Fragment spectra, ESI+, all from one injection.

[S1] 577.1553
431.0969;100 "C21H19O10+ (loss of C6H10O4)"|271.0597;99 "C15H11O5+"|85.0289;10 "C4H5O2+"|129.0547;5 "C6H9O3+"|577.1509;5 "C27H29O14+ precursor"
-> Likely formula C27H28O14 ([M+H]+, ion C27H29O14+). tR 293 s.

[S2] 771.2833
771.2817;100 "C37H48NaO16+ precursor"|412.1494;30 "C21H25NaO7+•"|561.2082;25 "C30H34NaO9+"|413.1560;22 "C21H26NaO7+"|203.0524;13 "C6H12NaO6+"|591.2205;6 "C31H36NaO10+ (loss of C6H12O6)"|335.4019;5|381.1151;4 "C16H22NaO9+"|335.3685;4|670.5665;3|82.8989;3|164.9552;3|55.9909;2|236.8945;2|231.0822;2
-> Likely formula C37H48O16 ([M+Na]+, ion C37H48NaO16+). tR 295 s.
Possible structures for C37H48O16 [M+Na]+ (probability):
  COc1cc(C(OC2OC(CO)C(O)C(O)C2O)C(CO)Oc2c(OC)cc(C3Oc4c(OC)cc(CCCO)cc4C3CO)cc2OC)ccc1O (in silico) 0.11
  COc1cc(C(O)C(COC2OC(CO)C(O)C(O)C2O)Oc2c(OC)cc(C3Oc4c(OC)cc(CCCO)cc4C3CO)cc2OC)ccc1O (in silico) 0.04
  COc1cc(CC2COC(c3cc(OC)c(OC(CO)C(OC4OC(CO)C(O)C(O)C4O)c4ccc(O)c(OC)c4)c(OC)c3)C2CO)ccc1O (in silico) 0.03
  other 0.82

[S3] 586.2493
181.0494;100 "C9H9O4+"|343.1020;14 "C15H19O9+"|199.0600;11 "C9H11O5+"|325.0916;8 "C15H17O8+"|155.0702;2|227.1275;2|209.1169;1
-> Likely formula C27H36O13 ([M+NH4]+, ion C27H40NO13+). tR 296 s.

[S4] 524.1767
181.0494;100 "C9H9O4+"|343.1021;14 "C15H19O9+ (loss of C9H11NO3)"|199.0600;14 "C9H11O5+"|325.0910;12 "C15H17O8+ (loss of C9H13NO4)"|155.0706;3|147.0438;2
-> Likely formula C24H26O12 ([M+NH4]+, ion C24H30NO12+). Likely class: Tannins. tR 297 s.
Possible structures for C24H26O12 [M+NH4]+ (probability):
  COc1cc(C(=O)OCC2OC(Oc3ccccc3C=CC(=O)O)C(O)C(O)C2O)cc(OC)c1O (in silico) 0.13
  other 0.87

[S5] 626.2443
177.0909;100 "C11H13O2+"|163.0752;62 "C10H11O2+"|221.1170;33 "C13H17O3+"|331.1537;22 "C19H23O5+"|137.0596;14 "C8H9O2+"|343.1538;9 "C20H23O5+"|287.1275;8 "C17H19O4+"|313.1434;6 "C19H21O4+"|151.0752;6 "C9H11O2+"|311.1270;5 "C19H19O4+"|127.0391;4 "C6H7O3+"|195.1014;4 "C11H15O3+"|85.0288;3|299.1276;3|421.1638;2|189.0906;2|105.0186;2|161.0594;2|131.0491;2|175.0750;2|145.0496;2|355.1536;2|285.1111;2|367.1551;1|543.1839;1|207.1013;1|109.0285;1|97.0287;1|255.1011;1|325.1425;1|249.1112;1|159.0287;1
-> Likely formula C29H36O14 ([M+NH4]+, ion C29H40NO14+). tR 298 s.
Possible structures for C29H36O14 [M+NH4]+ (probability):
  COc1cc(C2Oc3c(OC)cc(CCCO)cc3C2COC2OC(COC(=O)CC(=O)O)C(O)C(O)C2O)ccc1O (in silico) 0.19
  other 0.81

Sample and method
Organism or sample type: Pycnanthemum tenuifolium
MS platform: Orbitrap Fusion
Study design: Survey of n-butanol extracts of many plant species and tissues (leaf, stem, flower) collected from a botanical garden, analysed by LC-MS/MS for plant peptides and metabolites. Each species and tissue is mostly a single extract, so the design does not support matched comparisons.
Material: flower
Setting: botanical garden, adult live plants
Project: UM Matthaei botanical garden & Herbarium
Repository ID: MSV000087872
